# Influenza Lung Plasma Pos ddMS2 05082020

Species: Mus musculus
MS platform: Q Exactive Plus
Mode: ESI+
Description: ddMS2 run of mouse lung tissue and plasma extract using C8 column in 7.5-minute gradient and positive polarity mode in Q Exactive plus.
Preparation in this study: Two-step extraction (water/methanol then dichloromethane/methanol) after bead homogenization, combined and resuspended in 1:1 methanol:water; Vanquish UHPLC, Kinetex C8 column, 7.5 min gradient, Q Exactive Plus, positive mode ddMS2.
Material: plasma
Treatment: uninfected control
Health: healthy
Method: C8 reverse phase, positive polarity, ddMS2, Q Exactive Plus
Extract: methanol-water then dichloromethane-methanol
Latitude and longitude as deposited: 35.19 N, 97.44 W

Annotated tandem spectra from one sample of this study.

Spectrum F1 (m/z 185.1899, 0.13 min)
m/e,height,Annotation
55.019,5,
55.055,71,C4H7+
57.034,8,C3H5O+
57.071,16,C4H9+
67.055,13,C5H7+
69.071,100,C5H9+
71.050,7,C4H7O+
71.086,12,C5H11+
73.029,11,
79.055,12,
81.071,16,C6H9+
83.050,12,
83.086,54,C6H11+
84.082,3,
85.029,13,
85.102,5,C6H13+
88.022,3,
93.070,17,
95.050,6,
95.086,10,C7H11+ (C5H14O lost)
97.065,12,
97.102,31,C7H13+ (C5H12O lost)
99.081,5,C6H11O+ (C6H14 lost)
107.086,14,
109.101,5,
111.044,3,
111.081,5,
111.117,8,C8H15+ (C4H10O lost)
121.102,9,
129.070,7,
143.086,5,
149.060,3,
149.096,4,
149.133,9,
167.070,3,
167.144,5,
Likely formula C12H24O ([M+H]+, ion C12H25O+).

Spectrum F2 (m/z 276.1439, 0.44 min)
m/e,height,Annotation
57.034,4,C3H5O+
69.034,11,C4H5O+
69.071,7,C5H9+
81.034,5,C5H5O+
84.045,40,C4H6NO+
84.082,12,C5H10N+
85.029,18,C4H5O2+
86.097,49,C5H12N+
87.032,20,
88.040,23,C3H6NO2+
97.029,14,C5H5O2+
98.097,14,C6H12N+
99.045,3,C5H7O2+
101.071,3,
112.040,13,C5H6NO2+
116.107,3,C6H14NO+
127.040,12,C6H7O3+
128.107,6,C7H14NO+
130.050,35,C5H8NO3+
130.086,4,C6H12NO2+
132.102,25,C6H14NO2+
143.058,10,
144.102,17,C7H14NO2+
145.106,5,
147.077,24,
147.113,6,
150.014,7,
161.068,10,
164.107,5,C10H14NO+
170.117,3,
210.112,5,C11H16NO3+ (CH6O3 lost)
212.128,19,C11H18NO3+ (CH2O2 + H2O lost)
230.139,66,C11H20NO4+ (CH2O2 lost)
248.150,11,C11H22NO5+ (CO lost)
258.134,56,C12H20NO5+ (H2O lost)
276.144,100,C12H22NO6+ precursor
Ion formula probably C12H22NO6+.

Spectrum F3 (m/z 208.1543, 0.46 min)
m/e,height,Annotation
55.055,1,
56.050,2,C3H6N+
58.066,2,C3H8N+
59.050,13,C3H7O+
69.071,1,
69.919,2,
70.066,18,C4H8N+
72.081,1,
74.061,8,C3H8NO+
79.055,1,
80.949,3,
82.946,1,
86.097,1,
87.045,1,
88.076,7,C4H10NO+
94.066,1,
96.082,3,C6H10N+
98.097,1,
114.092,2,
119.016,3,
120.003,1,
120.081,1,
125.016,1,
126.019,1,
132.102,5,C6H14NO2+ (C3H8O2 lost)
146.118,46,C7H16NO2+ (C2H6O2 lost)
149.941,1,
150.013,6,
150.113,9,C6H16NO3+ (C3H6O lost)
162.056,1,
191.038,2,
208.155,100,C9H22NO4+ precursor
Composition C9H22NO4+; not identified further.
Possible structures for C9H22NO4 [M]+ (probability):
  0.19 tris(2-hydroxyethyl)-(2-hydroxypropyl)azanium, CC(O)C[N+](CCO)(CCO)CCO
  0.81 something else

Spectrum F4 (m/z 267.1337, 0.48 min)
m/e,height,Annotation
57.071,2,
60.045,5,C2H6NO+
62.982,2,
67.055,7,C5H7+
69.071,4,C5H9+
71.086,2,
72.045,1,
74.024,2,C2H4NO2+
80.949,25,
81.045,2,C4H5N2+
81.071,2,
82.946,9,
84.081,55,C5H10N+
85.065,6,C5H9O+
86.097,13,C5H12N+
95.086,3,C7H11+
96.045,19,C5H6NO+
97.102,1,
98.985,1,
102.092,2,C5H12NO+
109.101,2,
110.097,3,C7H12N+
122.072,4,
123.080,1,
126.092,7,C7H12NO+
128.107,1,
130.087,22,C6H12NO2+
140.995,3,C4HN2O4+
149.019,9,
154.086,2,
164.931,2,
168.990,1,
172.097,2,C8H14NO3+ (C5H5NO lost)
225.124,2,
225.995,3,
267.134,100,C13H19N2O4+ precursor
Composition C13H19N2O4+; not identified further.
Possible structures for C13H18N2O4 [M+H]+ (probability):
  0.12 CC(=O)NC(CCCCn1ccc(=O)cc1)C(=O)O (in silico)
  0.03 CC(=O)NC(CCCC[n+]1cccc(O)c1)C(=O)[O-] (in silico)
  0.85 something else

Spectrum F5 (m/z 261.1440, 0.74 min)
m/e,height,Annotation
55.935,2,
56.050,4,C3H6N+
56.966,6,
67.055,2,
69.071,10,C5H9+
80.949,3,
81.071,3,
84.045,58,C4H6NO+
84.081,60,C5H10N+
84.960,5,
86.097,100,C5H12N+
90.904,3,
98.985,2,
113.964,3,
114.037,6,
130.050,14,C5H8NO3+
130.065,6,C9H8N+
132.102,49,C6H14NO2+
152.148,2,
156.102,55,C8H14NO2+
174.023,2,
192.033,4,
198.113,12,C10H16NO3+ (CH5NO2 lost)
215.139,2,
219.135,3,
219.898,3,
237.909,16,
237.972,2,
243.134,6,C11H19N2O4+ (H2O lost)
244.118,9,C11H18NO5+ (NH3 lost)
255.921,3,
261.146,17,C11H21N2O5+ precursor
Likely formula C11H20N2O5 ([M+H]+, ion C11H21N2O5+). Likely class: Carboxylic acids and derivatives.
Possible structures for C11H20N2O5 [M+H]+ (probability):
  0.12 CC(=O)NC(CCCCNC(C)C(=O)O)C(=O)O
  0.09 2-(6-acetamidohexanoylamino)-3-hydroxypropanoic acid, CC(=O)NCCCCCC(=O)NC(CO)C(=O)O
  0.79 something else

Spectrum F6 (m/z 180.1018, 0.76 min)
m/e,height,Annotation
55.935,5,
55.946,9,
56.966,3,
71.941,2,
90.948,2,
91.055,25,C7H7+ (C3H7NO2 lost)
95.050,10,C6H7O+ (C4H7NO lost)
96.972,9,
99.936,4,
112.967,36,
113.964,2,
116.966,7,
117.946,13,
119.050,35,C8H7O+ (C2H7NO lost)
123.044,41,C7H7O2+ (C3H7N lost)
130.982,10,
135.957,6,
136.076,100,C8H10NO+ (C2H4O lost)
140.961,12,
147.044,16,
158.974,15,
158.989,3,
163.940,4,
164.071,2,
165.055,41,
177.007,2,
Composition C10H14NO2+; not identified further.

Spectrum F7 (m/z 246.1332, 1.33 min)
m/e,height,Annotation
56.986,5,
57.071,5,C4H9+
67.002,5,H3O4+
68.881,4,
77.877,4,
81.071,4,C6H9+
84.081,36,C5H10N+
85.029,37,C4H5O2+
96.082,5,C6H10N+
118.065,6,C8H8N+
146.060,11,C9H8NO+
156.102,14,C8H14NO2+ (C3H6O3 lost)
160.203,4,
165.167,5,
188.071,15,
194.944,5,
204.928,5,
204.983,6,
212.997,5,
222.920,6,
228.123,48,C11H18NO4+ (H2O lost)
246.134,100,C11H20NO5+ precursor
Composition C11H20NO5+; not identified further.

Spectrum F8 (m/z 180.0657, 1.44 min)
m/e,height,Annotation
53.039,3,
56.966,3,
85.029,4,
95.050,6,C6H7O+ (C3H3NO2 lost)
105.034,100,C7H5O+ (C2H5NO2 lost)
107.086,2,
126.019,2,
134.097,13,
143.082,3,
152.071,2,
152.107,9,
174.986,4,
180.066,4,C9H10NO3+ precursor
Composition C9H10NO3+; not identified further.

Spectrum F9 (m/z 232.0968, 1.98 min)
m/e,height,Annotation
57.071,3,
70.066,4,C4H8N+
84.045,5,C4H6NO+
85.029,7,C4H5O2+
111.099,2,
130.050,6,C5H8NO3+
148.061,4,
160.077,5,C10H10NO+ (C3H4O2 lost)
162.964,3,
175.064,2,
176.071,5,C10H10NO2+ (C3H4O lost)
186.092,8,C12H12NO+ (CH2O2 lost)
204.066,80,C11H10NO3+ (C2H4 lost)
208.955,4,
214.109,3,
232.097,100,C13H14NO3+ precursor
Ion formula probably C13H14NO3+.

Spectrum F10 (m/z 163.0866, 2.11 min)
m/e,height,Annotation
80.946,11,
91.055,2,
98.956,4,
116.967,18,
118.065,5,C8H8N+ (CH3NO lost)
120.081,5,C8H10N+ (HNCO lost)
139.982,32,
140.030,2,
146.060,100,C9H8NO+ (NH3 lost)
163.087,35,C9H11N2O+ precursor
Composition C9H11N2O+; not identified further.

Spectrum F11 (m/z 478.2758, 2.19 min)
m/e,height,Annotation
60.056,7,
70.066,55,C4H8N+
71.050,3,C4H7O+
72.081,15,C4H10N+
88.076,2,
97.077,1,
98.061,2,C5H8NO+
112.087,20,C5H10N3+
115.087,4,C5H11N2O+
120.081,6,C8H10N+
127.087,5,C6H11N2O+
129.103,5,C6H13N2O+
140.082,4,C6H10N3O+
152.082,2,C7H10N3O+
154.098,7,C7H12N3O+
155.082,7,C7H11N2O2+
157.109,4,C6H13N4O+
166.086,3,C9H12NO2+
169.109,24,C7H13N4O+
180.077,2,C8H10N3O2+
197.104,12,C8H13N4O2+
214.130,1,
215.115,2,C8H15N4O3+
232.141,2,
268.177,3,
285.203,2,
313.199,1,
314.182,6,
331.209,7,C13H27N6O4+
461.252,4,C22H33N6O5+ (NH3 lost)
478.278,100,C22H36N7O5+ precursor
Likely formula C22H35N7O5 ([M+H]+, ion C22H36N7O5+). Likely class: Polypeptides.
Possible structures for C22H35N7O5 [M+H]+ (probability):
  0.19 CC(C)C(NC(=O)CNC(=O)C(N)CCCNC(=N)N)C(=O)NC(Cc1ccccc1)C(=O)O (in silico)
  0.81 something else

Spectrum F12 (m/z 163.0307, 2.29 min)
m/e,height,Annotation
80.946,2,
103.055,3,C8H7+ (C2HCl lost)
116.967,3,
127.054,3,
128.062,69,C10H8+•
139.982,6,
145.065,12,
155.061,8,
163.031,100,C10H8Cl+ precursor
Likely formula C10H7Cl ([M+H]+, ion C10H8Cl+).
Possible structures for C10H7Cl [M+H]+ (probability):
  0.30 1-Chloronaphthalene, Clc1cccc2ccccc12
  0.10 2-Chloronaphthalene, Clc1ccc2ccccc2c1
  0.60 something else
